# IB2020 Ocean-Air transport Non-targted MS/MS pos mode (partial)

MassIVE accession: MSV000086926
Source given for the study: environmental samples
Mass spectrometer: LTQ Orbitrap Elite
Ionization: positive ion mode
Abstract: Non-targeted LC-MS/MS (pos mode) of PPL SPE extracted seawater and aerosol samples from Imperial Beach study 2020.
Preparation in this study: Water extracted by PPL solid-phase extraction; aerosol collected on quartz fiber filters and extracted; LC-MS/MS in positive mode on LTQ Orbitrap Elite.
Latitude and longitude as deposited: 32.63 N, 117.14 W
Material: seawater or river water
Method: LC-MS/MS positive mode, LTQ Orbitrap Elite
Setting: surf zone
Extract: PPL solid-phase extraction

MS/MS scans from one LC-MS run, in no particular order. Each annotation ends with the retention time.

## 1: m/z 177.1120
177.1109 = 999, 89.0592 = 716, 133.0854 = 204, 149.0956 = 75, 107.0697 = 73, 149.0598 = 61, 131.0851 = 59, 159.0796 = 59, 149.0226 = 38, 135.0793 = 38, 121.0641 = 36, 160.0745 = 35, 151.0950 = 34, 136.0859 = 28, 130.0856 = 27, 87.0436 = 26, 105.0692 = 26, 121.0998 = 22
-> Composition C8H17O4+; not identified further. Confidence 1.00. Retention 133 s.
Peak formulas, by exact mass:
  89.0592: C4H9O2+ (C4H8O2 lost)
  107.0697: C4H11O3+ (C4H6O lost)
  151.0950: C6H15O4+ (C2H2 lost)
  177.1109: C8H17O4+ precursor

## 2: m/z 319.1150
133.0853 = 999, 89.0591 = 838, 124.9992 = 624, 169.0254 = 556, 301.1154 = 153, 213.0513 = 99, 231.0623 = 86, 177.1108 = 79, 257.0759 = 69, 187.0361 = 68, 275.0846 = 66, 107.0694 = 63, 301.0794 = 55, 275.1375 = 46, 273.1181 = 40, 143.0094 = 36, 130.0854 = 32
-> Likely formula C10H23O9P ([M+H]+, ion C10H24O9P+). Confidence 0.97. Retention 75 s.
Peak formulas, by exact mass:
  89.0591: C4H9O2+
  107.0694: C4H11O3+
  124.9992: C2H6O4P+
  169.0254: C4H10O5P+
  177.1108: C8H17O4+
  187.0361: C4H12O6P+
  213.0513: C6H14O6P+
  231.0623: C6H16O7P+ (C4H8O2 lost)
Possible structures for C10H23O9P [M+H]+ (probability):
  O=P(O)(O)OCCOCCOCCOCCOCCO (in silico) (22%)
  not listed (78%)

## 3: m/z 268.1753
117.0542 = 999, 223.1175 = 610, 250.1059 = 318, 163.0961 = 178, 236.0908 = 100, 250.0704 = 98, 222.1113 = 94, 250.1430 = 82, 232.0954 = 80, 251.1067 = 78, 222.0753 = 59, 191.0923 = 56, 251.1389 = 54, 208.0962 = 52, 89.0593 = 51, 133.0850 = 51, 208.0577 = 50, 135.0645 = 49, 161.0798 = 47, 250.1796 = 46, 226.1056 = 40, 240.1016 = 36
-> Likely formula C11H22O6 ([M+NH4]+, ion C11H26NO6+). Likely class: Carboxylic acids and derivatives. Confidence 0.94. Retention 152 s.
Peak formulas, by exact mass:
  89.0593: C4H9O2+
  117.0542: C5H9O3+
  135.0645: C5H11O4+
  163.0961: C7H15O4+
  223.1175: C9H19O6+ (C2H7N lost)
Possible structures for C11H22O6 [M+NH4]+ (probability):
  methyl 2-[2-[2-(2-ethoxyethoxy)ethoxy]ethoxy]acetate, CCOCCOCCOCCOCC(=O)OC (11%)
  not listed (89%)

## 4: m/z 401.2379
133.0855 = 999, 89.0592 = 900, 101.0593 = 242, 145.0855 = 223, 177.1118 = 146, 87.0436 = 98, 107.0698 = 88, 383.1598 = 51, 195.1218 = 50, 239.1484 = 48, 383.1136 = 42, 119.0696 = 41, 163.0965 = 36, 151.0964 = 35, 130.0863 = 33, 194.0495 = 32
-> Likely formula C17H36O10 ([M+H]+, ion C17H37O10+). Confidence 0.97. Retention 185 s.
Peak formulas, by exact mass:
  87.0436: C4H7O2+
  89.0592: C4H9O2+
  101.0593: C5H9O2+
  107.0698: C4H11O3+
  119.0696: C5H11O3+
  145.0855: C7H13O3+
  177.1118: C8H17O4+
  195.1218: C8H19O5+
  239.1484: C10H23O6+
Possible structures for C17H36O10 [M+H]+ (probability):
  OCCOCCOCCOCCOCC(O)COCCOCCOCCO (in silico) (8%)
  OCCOCCOCCOCCOCC(CO)OCCOCCOCCO (in silico) (3%)
  not listed (89%)

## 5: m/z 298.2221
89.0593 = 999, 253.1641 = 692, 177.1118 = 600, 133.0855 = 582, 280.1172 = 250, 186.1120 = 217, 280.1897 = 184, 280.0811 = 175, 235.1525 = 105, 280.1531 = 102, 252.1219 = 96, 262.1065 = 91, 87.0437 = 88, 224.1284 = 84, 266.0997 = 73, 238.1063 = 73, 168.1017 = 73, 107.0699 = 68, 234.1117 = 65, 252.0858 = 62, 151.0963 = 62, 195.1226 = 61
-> Likely formula C13H28O6 ([M+NH4]+, ion C13H32NO6+). Confidence 0.91. Retention 166 s.
Peak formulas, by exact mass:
  87.0437: C4H7O2+
  89.0593: C4H9O2+
  107.0699: C4H11O3+
  151.0963: C6H15O4+
  195.1226: C8H19O5+
  235.1525: C11H23O5+ (C2H9NO lost)
  253.1641: C11H25O6+ (C2H7N lost)

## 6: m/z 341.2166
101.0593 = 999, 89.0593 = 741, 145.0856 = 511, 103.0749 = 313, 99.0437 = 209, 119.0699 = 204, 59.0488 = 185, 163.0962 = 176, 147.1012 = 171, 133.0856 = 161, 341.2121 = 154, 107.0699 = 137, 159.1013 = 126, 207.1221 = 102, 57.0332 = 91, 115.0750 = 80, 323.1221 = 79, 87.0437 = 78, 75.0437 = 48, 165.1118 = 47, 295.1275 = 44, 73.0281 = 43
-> Likely formula C15H32O8 ([M+H]+, ion C15H33O8+). Confidence 0.99. Retention 197 s.
Peak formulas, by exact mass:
  57.0332: C3H5O+
  59.0488: C3H7O+
  73.0281: C3H5O2+
  75.0437: C3H7O2+
  87.0437: C4H7O2+
  89.0593: C4H9O2+
  99.0437: C5H7O2+
  101.0593: C5H9O2+
  103.0749: C5H11O2+
  107.0699: C4H11O3+
  115.0750: C6H11O2+
  119.0699: C5H11O3+
  145.0856: C7H13O3+
  147.1012: C7H15O3+
  159.1013: C8H15O3+
  163.0962: C7H15O4+
  165.1118: C7H17O4+
  207.1221: C9H19O5+
  341.2121: C15H33O8+ precursor

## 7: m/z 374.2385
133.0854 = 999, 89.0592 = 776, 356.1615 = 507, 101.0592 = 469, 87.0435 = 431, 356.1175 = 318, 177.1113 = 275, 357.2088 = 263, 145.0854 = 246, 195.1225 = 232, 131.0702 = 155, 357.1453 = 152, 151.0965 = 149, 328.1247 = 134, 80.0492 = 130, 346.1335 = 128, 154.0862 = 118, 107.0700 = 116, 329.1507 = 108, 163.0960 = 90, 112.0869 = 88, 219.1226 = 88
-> Likely formula C15H32O9 ([M+NH4]+, ion C15H36NO9+). Confidence 0.96. Retention 164 s.
Peak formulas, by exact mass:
  87.0435: C4H7O2+
  89.0592: C4H9O2+
  101.0592: C5H9O2+
  107.0700: C4H11O3+
  131.0702: C6H11O3+
  145.0854: C7H13O3+
  151.0965: C6H15O4+
  154.0862: C8H12NO2+
  163.0960: C7H15O4+
  177.1113: C8H17O4+
  195.1225: C8H19O5+
Possible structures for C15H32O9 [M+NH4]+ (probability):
  1,3-bis[2-[2-(2-hydroxyethoxy)ethoxy]ethoxy]propan-2-ol, OCCOCCOCCOCC(O)COCCOCCOCCO (15%)
  OCCOCCOCCOCCOCC(O)COCCOCCO (in silico) (9%)
  OCCOCCOCCOCCOCCOCCOCC(O)CO (4%)
  not listed (72%)

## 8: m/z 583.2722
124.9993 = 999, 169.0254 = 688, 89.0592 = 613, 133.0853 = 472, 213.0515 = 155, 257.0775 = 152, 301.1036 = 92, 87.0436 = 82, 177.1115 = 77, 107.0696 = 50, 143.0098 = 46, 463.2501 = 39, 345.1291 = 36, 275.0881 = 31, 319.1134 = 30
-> Likely formula C22H47O15P ([M+H]+, ion C22H48O15P+). Likely class: Organic phosphoric acids and derivatives. Confidence 0.94. Retention 199 s.
Peak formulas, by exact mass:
  87.0436: C4H7O2+
  89.0592: C4H9O2+
  107.0696: C4H11O3+
  124.9993: C2H6O4P+
  143.0098: C2H8O5P+
  169.0254: C4H10O5P+
  177.1115: C8H17O4+
  213.0515: C6H14O6P+
  257.0775: C8H18O7P+
  301.1036: C10H22O8P+
Possible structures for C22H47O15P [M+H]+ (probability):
  O=P(O)(O)OCCOCCOCCOCCOCCOCCOCCOCCOCCOCCOCCO (in silico) (20%)
  not listed (80%)

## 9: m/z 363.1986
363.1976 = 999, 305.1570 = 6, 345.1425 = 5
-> Likely formula C15H32O8 ([M+Na]+, ion C15H32NaO8+). Another ion of the same compound would help confirm this. Confidence 0.92. Retention 199 s.

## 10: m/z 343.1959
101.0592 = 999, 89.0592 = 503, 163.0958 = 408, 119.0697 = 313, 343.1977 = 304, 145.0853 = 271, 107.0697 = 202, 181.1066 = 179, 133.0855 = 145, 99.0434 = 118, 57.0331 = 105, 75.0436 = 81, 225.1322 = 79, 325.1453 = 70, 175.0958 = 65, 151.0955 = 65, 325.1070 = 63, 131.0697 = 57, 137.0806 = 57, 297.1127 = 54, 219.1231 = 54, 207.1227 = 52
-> Likely formula C14H30O9 ([M+H]+, ion C14H31O9+). Confidence 0.99. Retention 127 s.
Peak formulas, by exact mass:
  57.0331: C3H5O+
  75.0436: C3H7O2+
  89.0592: C4H9O2+
  99.0434: C5H7O2+
  101.0592: C5H9O2+
  107.0697: C4H11O3+
  119.0697: C5H11O3+
  131.0697: C6H11O3+
  137.0806: C5H13O4+
  145.0853: C7H13O3+
  151.0955: C6H15O4+
  163.0958: C7H15O4+
  175.0958: C8H15O4+
  181.1066: C7H17O5+
  207.1227: C9H19O5+
  225.1322: C9H21O6+
  343.1977: C14H31O9+ precursor
